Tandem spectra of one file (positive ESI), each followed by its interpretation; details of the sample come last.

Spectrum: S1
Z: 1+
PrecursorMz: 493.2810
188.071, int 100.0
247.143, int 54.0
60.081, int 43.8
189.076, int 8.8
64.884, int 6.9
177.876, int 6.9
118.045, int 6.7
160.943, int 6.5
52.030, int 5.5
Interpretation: Ion formula C28H37N4O4+; adduct and structure open. Eluted at 1.2 min.
Peak formulas, by exact mass: 60.081 = C3H10N+; 188.071 = C11H10NO2+; 247.143 = C14H19N2O2+

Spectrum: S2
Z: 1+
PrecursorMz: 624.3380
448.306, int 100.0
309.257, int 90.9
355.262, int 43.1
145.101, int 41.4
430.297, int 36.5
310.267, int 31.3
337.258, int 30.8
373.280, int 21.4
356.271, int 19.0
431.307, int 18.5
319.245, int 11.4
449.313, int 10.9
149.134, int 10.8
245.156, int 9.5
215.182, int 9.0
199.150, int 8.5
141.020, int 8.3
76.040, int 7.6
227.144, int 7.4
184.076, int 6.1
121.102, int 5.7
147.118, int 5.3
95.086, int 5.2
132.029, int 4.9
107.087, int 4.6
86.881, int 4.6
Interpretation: C32H50NO11+; most likely C32H49NO11 as [M+H]+. No structure assigned. Eluted at 3.6 min.
Peak formulas, by exact mass: 76.040 = C2H6NO2+; 95.086 = C7H11+; 121.102 = C9H13+; 132.029 = C4H6NO4+; 145.101 = C11H13+; 184.076 = C12H10NO+; 227.144 = C16H19O+; 309.257 = C23H33+; 310.267 = C23H34+•; 337.258 = C17H37O6+; 355.262 = C24H35O2+; 356.271 = C24H36O2+•; 430.297 = C26H40NO4+; 448.306 = C26H42NO5+

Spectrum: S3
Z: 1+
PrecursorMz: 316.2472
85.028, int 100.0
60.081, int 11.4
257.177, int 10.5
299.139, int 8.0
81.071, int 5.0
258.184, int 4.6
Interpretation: CAR 10:0, C17H33NO4, [M+H]+; acylcarnitine by its class-specific fragments. Eluted at 3.7 min.
Peak formulas, by exact mass: 60.081 = C3H10N+; 81.071 = C6H9+; 85.028 = C4H5O2+

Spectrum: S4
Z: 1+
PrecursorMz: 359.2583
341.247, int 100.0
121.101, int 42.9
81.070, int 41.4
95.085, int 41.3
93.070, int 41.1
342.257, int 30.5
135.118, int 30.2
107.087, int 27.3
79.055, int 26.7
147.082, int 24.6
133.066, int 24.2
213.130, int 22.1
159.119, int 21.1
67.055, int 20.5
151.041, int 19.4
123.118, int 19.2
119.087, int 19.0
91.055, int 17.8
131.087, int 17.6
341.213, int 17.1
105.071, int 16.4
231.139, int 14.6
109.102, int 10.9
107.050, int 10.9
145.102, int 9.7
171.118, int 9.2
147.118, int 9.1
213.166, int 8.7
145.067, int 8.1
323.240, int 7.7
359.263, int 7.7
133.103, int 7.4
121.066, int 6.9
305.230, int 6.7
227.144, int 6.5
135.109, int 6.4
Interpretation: Ion formula C23H35O3+; adduct and structure open. Eluted at 3.9 min.
Peak formulas, by exact mass: 67.055 = C5H7+; 79.055 = C6H7+; 81.070 = C6H9+; 91.055 = C7H7+; 93.070 = C7H9+; 95.085 = C7H11+; 105.071 = C8H9+; 107.050 = C7H7O+; 109.102 = C8H13+; 121.101 = C9H13+; 227.144 = C16H19O+; 341.247 = C23H33O2+ (loss of H2O); 342.257 = C23H34O2+•

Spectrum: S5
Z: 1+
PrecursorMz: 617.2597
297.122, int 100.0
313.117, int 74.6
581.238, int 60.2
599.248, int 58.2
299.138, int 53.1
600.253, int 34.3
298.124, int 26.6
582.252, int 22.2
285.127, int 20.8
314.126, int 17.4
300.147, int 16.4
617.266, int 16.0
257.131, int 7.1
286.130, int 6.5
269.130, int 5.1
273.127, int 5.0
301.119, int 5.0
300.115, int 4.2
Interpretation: Level 4: C32H39F2N2O6P | [M+H]+. Eluted at 4.2 min.
Peak formulas, by exact mass: 581.238 = C32H36F2N2O4P+ (loss of 2 H2O); 599.248 = C32H38F2N2O5P+ (loss of H2O); 600.253 = C32H39F2N2O5P+•

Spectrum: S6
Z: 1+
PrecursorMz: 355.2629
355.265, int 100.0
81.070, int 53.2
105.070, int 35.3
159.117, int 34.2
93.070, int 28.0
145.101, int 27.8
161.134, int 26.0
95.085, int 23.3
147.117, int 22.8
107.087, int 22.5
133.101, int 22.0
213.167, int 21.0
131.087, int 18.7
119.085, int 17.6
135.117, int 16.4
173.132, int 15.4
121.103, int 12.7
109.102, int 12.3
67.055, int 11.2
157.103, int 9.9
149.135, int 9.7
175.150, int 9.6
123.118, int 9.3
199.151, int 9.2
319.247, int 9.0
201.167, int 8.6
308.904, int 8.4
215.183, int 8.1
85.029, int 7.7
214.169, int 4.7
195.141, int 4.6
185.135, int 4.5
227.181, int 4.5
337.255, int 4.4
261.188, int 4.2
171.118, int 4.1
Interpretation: Ion formula C24H35O2+; adduct and structure open. Eluted at 4.3 min.
Peak formulas, by exact mass: 67.055 = C5H7+; 81.070 = C6H9+; 85.029 = C4H5O2+; 93.070 = C7H9+; 95.085 = C7H11+; 105.070 = C8H9+; 119.085 = C9H11+; 133.101 = C10H13+; 135.117 = C10H15+; 145.101 = C11H13+; 147.117 = C11H15+; 159.117 = C12H15+; 173.132 = C13H17+; 355.265 = C24H35O2+ (precursor)

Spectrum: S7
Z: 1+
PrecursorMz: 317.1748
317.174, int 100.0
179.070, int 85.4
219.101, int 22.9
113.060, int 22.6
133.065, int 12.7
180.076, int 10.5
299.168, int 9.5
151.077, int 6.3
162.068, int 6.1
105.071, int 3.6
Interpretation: C19H25O4+; most likely C19H24O4 as [M+H]+. No structure assigned. Eluted at 4.6 min.
Peak formulas, by exact mass: 105.071 = C8H9+; 113.060 = C6H9O2+; 133.065 = C9H9O+; 179.070 = C10H11O3+; 219.101 = C13H15O3+ (loss of C6H10O); 317.174 = C19H25O4+ (precursor)

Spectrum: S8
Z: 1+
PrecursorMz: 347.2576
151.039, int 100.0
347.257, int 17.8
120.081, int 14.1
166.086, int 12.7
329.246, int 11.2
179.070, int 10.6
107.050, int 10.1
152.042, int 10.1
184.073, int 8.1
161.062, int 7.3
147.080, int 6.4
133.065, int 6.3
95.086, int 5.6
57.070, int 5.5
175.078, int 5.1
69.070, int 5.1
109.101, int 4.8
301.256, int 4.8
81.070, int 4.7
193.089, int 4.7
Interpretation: [M+H]+ of C22H34O3. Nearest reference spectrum Ginkgolic acid, CCCCCCC=CCCCCCCCc1cccc(O)c1C(=O)O; the fit is partial, so an isomer is as likely. Branching and double-bond position are not determined by this spectrum. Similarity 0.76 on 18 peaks. Eluted at 5.3 min.
Peak formulas, by exact mass: 57.070 = C4H9+; 69.070 = C5H9+; 81.070 = C6H9+; 95.086 = C7H11+; 109.101 = C8H13+; 133.065 = C9H9O+; 147.080 = C10H11O+; 151.039 = C8H7O3+; 179.070 = C10H11O3+; 329.246 = C22H33O2+ (loss of H2O); 347.257 = C22H35O3+ (precursor)

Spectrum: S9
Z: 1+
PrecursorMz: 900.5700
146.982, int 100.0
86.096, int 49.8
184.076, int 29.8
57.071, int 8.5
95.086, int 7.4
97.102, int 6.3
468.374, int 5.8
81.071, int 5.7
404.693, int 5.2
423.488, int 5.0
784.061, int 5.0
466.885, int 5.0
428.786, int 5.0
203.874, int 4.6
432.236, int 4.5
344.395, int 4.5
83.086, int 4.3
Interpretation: Ion formula C49H84NNaO10P+; adduct and structure open. Another ion of the same compound would help confirm this. Eluted at 6.2 min.
Peak formulas, by exact mass: 57.071 = C4H9+; 81.071 = C6H9+; 83.086 = C6H11+; 86.096 = C5H12N+; 95.086 = C7H11+; 97.102 = C7H13+; 146.982 = C2H5NaO4P+; 184.076 = C12H10NO+

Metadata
Source: Homo sapiens
Acquired on: Q Exactive
Preparation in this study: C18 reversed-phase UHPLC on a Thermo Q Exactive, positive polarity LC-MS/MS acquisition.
Material: blood plasma
Method: C18 RP-UHPLC, positive mode, Q Exactive
Data set: ONR HumanStudy
Keywords: Sleep
Accession: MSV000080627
